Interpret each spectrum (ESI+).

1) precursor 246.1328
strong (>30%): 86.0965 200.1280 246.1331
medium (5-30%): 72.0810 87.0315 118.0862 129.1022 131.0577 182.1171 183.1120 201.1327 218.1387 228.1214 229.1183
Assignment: The ion is C11H20NO5+. Class: Carboxylic acids and derivatives. Retention time: 0.4 min.
Peak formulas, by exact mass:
246.1331 precursor
218.1387 C10H20NO4+
200.1280 C10H18NO3+
182.1171 C10H16NO2+
118.0862 C5H12NO2+
86.0965 C5H12N+
72.0810 C4H10N+

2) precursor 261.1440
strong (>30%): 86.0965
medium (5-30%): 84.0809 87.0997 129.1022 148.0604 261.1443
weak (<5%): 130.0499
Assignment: Neutral formula C11H20N2O5 ([M+H]+); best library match Leu-Glu, SMILES CC(C)CC(N)C(=O)NC(CCC(=O)O)C(=O)O. A positional isomer or stereoisomer could give the same spectrum. Compound class: Organic acids and derivatives / Carboxylic acids and derivatives. Retention time: 0.4 min.
Peak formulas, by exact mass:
261.1443 precursor
148.0604 C5H10NO4+
130.0499 C5H8NO3+
129.1022 C6H13N2O+
86.0965 C5H12N+
84.0809 C5H10N+

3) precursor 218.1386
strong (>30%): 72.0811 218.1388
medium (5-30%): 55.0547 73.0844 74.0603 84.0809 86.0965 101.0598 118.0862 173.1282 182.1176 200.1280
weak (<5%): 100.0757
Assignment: The ion is C10H20NO4+. Class: Carboxylic acids and derivatives. Retention time: 0.4 min.
Peak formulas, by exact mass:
218.1388 precursor
200.1280 C10H18NO3+
182.1176 C10H16NO2+
118.0862 C5H12NO2+
101.0598 C5H9O2+
100.0757 C5H10NO+
86.0965 C5H12N+
84.0809 C5H10N+
74.0603 C3H8NO+
72.0811 C4H10N+
55.0547 C4H7+

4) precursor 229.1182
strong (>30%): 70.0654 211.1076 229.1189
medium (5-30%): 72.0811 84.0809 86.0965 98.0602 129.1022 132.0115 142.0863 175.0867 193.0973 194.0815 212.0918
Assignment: The ion is C10H17N2O4+. Retention time: 0.4 min.
Peak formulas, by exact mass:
229.1189 precursor
212.0918 C10H14NO4+
211.1076 C10H15N2O3+
194.0815 C10H12NO3+
193.0973 C10H13N2O2+
175.0867 C10H11N2O+
142.0863 C7H12NO2+
129.1022 C6H13N2O+
98.0602 C5H8NO+
86.0965 C5H12N+
84.0809 C5H10N+
72.0811 C4H10N+
70.0654 C4H8N+

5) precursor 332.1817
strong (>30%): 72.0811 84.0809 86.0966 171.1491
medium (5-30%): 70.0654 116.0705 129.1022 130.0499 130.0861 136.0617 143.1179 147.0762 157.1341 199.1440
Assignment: Likely formula C14H25N3O6 ([M+H]+, ion C14H26N3O6+). Retention time: 0.5 min.
Peak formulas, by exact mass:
199.1440 C10H19N2O2+
171.1491 C9H19N2O+
157.1341 C8H17N2O+
147.0762 C5H11N2O3+
143.1179 C7H15N2O+
130.0861 C6H12NO2+
130.0499 C5H8NO3+
129.1022 C6H13N2O+
116.0705 C5H10NO2+
86.0966 C5H12N+
84.0809 C5H10N+
72.0811 C4H10N+
70.0654 C4H8N+
Structure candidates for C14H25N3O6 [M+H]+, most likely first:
Val-Val-Asp, CC(C)C(N)C(=O)NC(C(=O)NC(CC(=O)O)C(=O)O)C(C)C, p=0.16
other, p=0.84

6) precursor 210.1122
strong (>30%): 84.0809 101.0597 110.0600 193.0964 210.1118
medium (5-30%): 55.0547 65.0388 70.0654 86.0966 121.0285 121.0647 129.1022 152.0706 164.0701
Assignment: The ion is C11H16NO3+. Retention time: 0.5 min.
Peak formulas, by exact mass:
210.1118 precursor
164.0701 C9H10NO2+
152.0706 C8H10NO2+
121.0647 C8H9O+
121.0285 C7H5O2+
110.0600 C6H8NO+
101.0597 C5H9O2+
86.0966 C5H12N+
84.0809 C5H10N+
70.0654 C4H8N+
65.0388 C5H5+
55.0547 C4H7+

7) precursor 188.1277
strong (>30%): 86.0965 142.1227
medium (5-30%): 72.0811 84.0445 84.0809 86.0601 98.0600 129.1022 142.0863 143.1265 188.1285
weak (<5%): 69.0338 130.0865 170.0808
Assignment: Likely formula C9H17NO3 ([M+H]+, ion C9H18NO3+). Class: Carboxylic acids and derivatives. Retention time: 0.5 min.
Peak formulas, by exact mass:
188.1285 precursor
142.1227 C8H16NO+
142.0863 C7H12NO2+
130.0865 C6H12NO2+
98.0600 C5H8NO+
86.0965 C5H12N+
86.0601 C4H8NO+
84.0809 C5H10N+
84.0445 C4H6NO+
72.0811 C4H10N+
69.0338 C4H5O+
Structure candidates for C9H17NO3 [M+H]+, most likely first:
4-methyl-2-(propanoylamino)pentanoic acid, CCC(=O)NC(CC(C)C)C(=O)O, p=0.05
4-methyl-2-(2-oxopropylamino)pentanoic acid, CC(=O)CNC(CC(C)C)C(=O)O, p=0.05
3-methyl-2-(propanoylamino)pentanoic acid, CCC(=O)NC(C(=O)O)C(C)CC (in silico), p=0.04
other, p=0.86

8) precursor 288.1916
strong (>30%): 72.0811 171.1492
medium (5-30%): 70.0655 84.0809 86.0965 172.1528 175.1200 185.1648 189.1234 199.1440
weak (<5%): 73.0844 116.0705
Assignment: Likely formula C13H25N3O4 ([M+H]+, ion C13H26N3O4+). Retention time: 0.5 min.
Peak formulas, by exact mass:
199.1440 C10H19N2O2+
189.1234 C8H17N2O3+
185.1648 C10H21N2O+
171.1492 C9H19N2O+
116.0705 C5H10NO2+
86.0965 C5H12N+
84.0809 C5H10N+
72.0811 C4H10N+
70.0655 C4H8N+
Structure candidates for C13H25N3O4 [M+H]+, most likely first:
Val-Val-Ala, CC(NC(=O)C(NC(=O)C(N)C(C)C)C(C)C)C(=O)O, p=0.27
Val-Ala-Val, CC(NC(=O)C(N)C(C)C)C(=O)NC(C(=O)O)C(C)C, p=0.07
other, p=0.66

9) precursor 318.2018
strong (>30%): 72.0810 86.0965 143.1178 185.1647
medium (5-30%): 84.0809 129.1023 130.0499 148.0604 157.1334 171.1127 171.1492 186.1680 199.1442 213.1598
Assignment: Likely formula C14H27N3O5 ([M+H]+, ion C14H28N3O5+). Retention time: 0.5 min.
Peak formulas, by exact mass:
213.1598 C11H21N2O2+
199.1442 C10H19N2O2+
185.1647 C10H21N2O+
171.1492 C9H19N2O+
171.1127 C8H15N2O2+
157.1334 C8H17N2O+
148.0604 C5H10NO4+
143.1178 C7H15N2O+
130.0499 C5H8NO3+
129.1023 C6H13N2O+
86.0965 C5H12N+
84.0809 C5H10N+
72.0810 C4H10N+

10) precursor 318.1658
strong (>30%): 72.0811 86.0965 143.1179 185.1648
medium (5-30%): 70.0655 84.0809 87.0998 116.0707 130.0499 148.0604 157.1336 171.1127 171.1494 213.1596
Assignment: Likely formula C13H23N3O6 ([M+H]+, ion C13H24N3O6+). Class: Polypeptides. Retention time: 0.6 min.
Peak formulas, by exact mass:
213.1596 C11H21N2O2+
185.1648 C10H21N2O+
171.1494 C9H19N2O+
171.1127 C8H15N2O2+
157.1336 C8H17N2O+
148.0604 C5H10NO4+
143.1179 C7H15N2O+
130.0499 C5H8NO3+
116.0707 C5H10NO2+
86.0965 C5H12N+
84.0809 C5H10N+
72.0811 C4H10N+
70.0655 C4H8N+

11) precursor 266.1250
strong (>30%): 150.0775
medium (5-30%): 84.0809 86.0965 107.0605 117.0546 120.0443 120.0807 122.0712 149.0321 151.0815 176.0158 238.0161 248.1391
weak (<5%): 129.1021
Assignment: Likely formula C11H15N5O3 ([M+H]+, ion C11H16N5O3+). Class: Purine nucleosides. Retention time: 0.6 min.
Peak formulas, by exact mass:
150.0775 C6H8N5+
129.1021 C6H13N2O+
122.0712 C6H8N3+
120.0807 C8H10N+
120.0443 C7H6NO+
117.0546 C5H9O3+
107.0605 C6H7N2+
86.0965 C5H12N+
84.0809 C5H10N+

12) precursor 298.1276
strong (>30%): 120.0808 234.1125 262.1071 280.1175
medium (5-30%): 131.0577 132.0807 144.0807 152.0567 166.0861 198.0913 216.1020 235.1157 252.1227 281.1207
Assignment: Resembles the [M+H]+ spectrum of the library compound (O=CC(NC(Cc1ccccc1)C(=O)O)C(O)C(O)C(O)CO, m/z 328.1391); the precursor differs by -CH2O. Formula C14H19NO6, [M+H]+. Treat the relationship as a lead only. Retention time: 0.6 min.
Peak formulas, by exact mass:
280.1175 C14H18NO5+
262.1071 C14H16NO4+
252.1227 C13H18NO4+
234.1125 C13H16NO3+
216.1020 C13H14NO2+
198.0913 C13H12NO+
166.0861 C9H12NO2+
144.0807 C10H10N+
132.0807 C9H10N+
120.0808 C8H10N+

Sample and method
Sample origin: Mus musculus
Instrument: Q Exactive
Preparation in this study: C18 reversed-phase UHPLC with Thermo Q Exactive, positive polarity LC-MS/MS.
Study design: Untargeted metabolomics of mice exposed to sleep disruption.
Run details: strain: C57BL/6N; method: C18 reversed-phase UHPLC, positive mode, Q Exactive; treatment: sleep disruption (group not specified)
Data set: ONR MouseStudy
